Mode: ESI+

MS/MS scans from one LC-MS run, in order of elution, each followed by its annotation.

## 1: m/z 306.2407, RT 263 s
Major (33-100%) at m/z 306.2423 [precursor].
Moderate (8-33%) at m/z 80.0497 [C5H6N+] / 180.1019 [C10H14NO2+].
Minor (0-8%) at m/z 55.0548 [C4H7+] / 69.0700 [C5H9+] / 81.0700 [C6H9+] / 83.0855 [C6H11+] / 93.0697 [C7H9+] / 95.0854 [C7H11+] / 107.0854 [C8H11+] / 109.0648 [C7H9O+] / 109.1012 [C8H13+] / 111.0806 [C7H11O+] / 123.1168 [C9H15+] / 147.0445 [C9H7O2+] / 149.1328 [C11H17+] / 163.0753 [C10H11O2+] / 181.1052.
Annotation: Composition C19H32NO2+; not identified further.

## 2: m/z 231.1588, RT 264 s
Major (33-100%) at m/z 83.0857 [C6H11+] / 149.1327 [C11H17+ loss of CH6O4] / 167.1433 [C11H19O+ loss of CH2O2 + H2O] / 204.1019.
Moderate (8-33%) at m/z 57.0704 [C4H9+] / 69.0703 [C5H9+] / 81.0701 [C6H9+] / 93.0700 [C7H9+] / 95.0855 [C7H11+] / 97.0651 [C6H9O+] / 97.1012 [C7H13+] / 107.0854 [C8H11+] / 109.1010 [C8H13+] / 111.0808 [C7H11O+] / 121.1015 [C9H13+] / 177.1638 / 185.1534 [C11H21O2+ loss of CH2O2] / 195.1745.
Annotation: C12H23O4+; most likely C12H22O4 as [M+H]+. No structure assigned.
Structure candidates for C12H22O4 [M+H]+, most likely first: Dodecanedioic acid, O=C(O)CCCCCCCCCCC(=O)O (0.39) | something else (0.61)

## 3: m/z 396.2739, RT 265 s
Major (33-100%) at m/z 137.0598 [C8H9O2+] / 163.0755 [C10H11O2+] / 317.2108 [C20H29O3+ loss of C2H9NO2].
Moderate (8-33%) at m/z 95.0857 [C7H11+] / 177.0907 [C11H13O2+] / 289.2166 [C19H29O2+] / 335.2218 [C20H31O4+ loss of C2H7NO].
Minor (0-8%) at m/z 62.0605 / 70.0655 / 81.0701 [C6H9+] / 125.0597 [C7H9O2+] / 133.1010 / 147.0804 / 159.1168 / 269.1903 [C19H25O+] / 318.2152 / 343.2274 [C22H31O3+ loss of 2 H2O + NH3] / 379.2469.
Annotation: Tentative composition C22H38NO5+.

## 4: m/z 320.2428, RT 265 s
Major (33-100%) at m/z 249.1849 [C16H25O2+ loss of H9NO3].
Moderate (8-33%) at m/z 91.0542 [C7H7+] / 121.1011 [C9H13+] / 228.2322 [C14H30NO+ loss of C2H4O4] / 231.1744 [C16H23O+ loss of H11NO4] / 250.1880 / 267.1953 [C16H27O3+ loss of 2 H2O + NH3].
Minor (0-8%) at m/z 81.0701 [C6H9+] / 93.0696 [C7H9+] / 95.0855 [C7H11+] / 107.0857 [C8H11+] / 133.1012 [C10H13+] / 135.1169 [C10H15+] / 137.0960 [C9H13O+] / 147.1167 [C11H15+] / 151.1118 [C10H15O+] / 213.1635 / 285.2058 [C16H29O4+ loss of H2O + NH3].
Annotation: C16H34NO5+; most likely C16H30O5 as [M+NH4]+. No structure assigned.

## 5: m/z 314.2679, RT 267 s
Major (33-100%) at m/z 114.1277 / 149.0597.
Moderate (8-33%) at m/z 67.0545 [C5H7+] / 81.0701 [C6H9+] / 95.0855 [C7H11+] / 109.1012 [C8H13+] / 121.1015 [C9H13+] / 128.1434 / 133.1012 [C10H13+] / 268.0970 / 279.2313 [C18H31O2+ loss of H2O + NH3].
Minor (0-8%) at m/z 69.0701 [C5H9+] / 83.0858 [C6H11+] / 93.0698 [C7H9+] / 107.0852 [C8H11+] / 113.0960 [C7H13O+] / 123.1160 [C9H15+] / 296.2554.
Annotation: Composition C18H36NO3+; not identified further.
